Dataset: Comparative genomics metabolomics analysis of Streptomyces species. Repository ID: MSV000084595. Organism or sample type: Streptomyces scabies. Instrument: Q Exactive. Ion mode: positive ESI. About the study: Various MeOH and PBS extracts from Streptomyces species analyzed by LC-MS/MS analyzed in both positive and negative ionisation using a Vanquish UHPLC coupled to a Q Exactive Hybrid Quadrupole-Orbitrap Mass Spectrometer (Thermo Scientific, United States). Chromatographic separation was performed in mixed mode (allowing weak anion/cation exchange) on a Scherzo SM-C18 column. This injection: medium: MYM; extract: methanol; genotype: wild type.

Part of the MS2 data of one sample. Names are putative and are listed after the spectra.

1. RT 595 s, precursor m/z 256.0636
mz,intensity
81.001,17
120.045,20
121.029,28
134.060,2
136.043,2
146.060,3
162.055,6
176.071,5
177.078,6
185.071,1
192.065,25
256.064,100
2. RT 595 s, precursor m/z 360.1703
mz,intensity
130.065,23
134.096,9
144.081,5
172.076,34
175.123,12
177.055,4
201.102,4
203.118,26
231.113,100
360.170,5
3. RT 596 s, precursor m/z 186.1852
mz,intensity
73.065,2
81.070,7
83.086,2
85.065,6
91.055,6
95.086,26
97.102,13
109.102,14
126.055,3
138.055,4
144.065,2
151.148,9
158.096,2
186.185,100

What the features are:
1 (256.0636): Level 4: C11H13NO4S | [M+H]+.
Peak formulas, by exact mass: 81.001: CH5O2S+; 120.045: C7H6NO+; 121.029: C7H5O2+; 134.060: C8H8NO+; 136.043: C4H10NO2S+; 146.060: C9H8NO+; 162.055: C9H8NO2+; 176.071: C10H10NO2+; 177.078: C10H11NO2+•; 192.065: C10H10NO3+; 256.064: C11H14NO4S+ precursor
2 (360.1703): Likely formula C22H21N3O2 ([M+H]+, ion C22H22N3O2+).
Peak formulas, by exact mass: 130.065: C9H8N+; 134.096: C9H12N+; 144.081: C10H10N+; 172.076: C11H10NO+; 175.123: C11H15N2+; 201.102: C12H13N2O+; 203.118: C12H15N2O+; 231.113: C13H15N2O2+; 360.170: C22H22N3O2+ precursor
3 (186.1852): The ion is C11H24NO+.
Peak formulas, by exact mass: 73.065: C4H9O+; 81.070: C6H9+; 83.086: C6H11+; 85.065: C5H9O+; 95.086: C7H11+; 97.102: C7H13+; 109.102: C8H13+; 151.148: C11H19+; 186.185: C11H24NO+ precursor
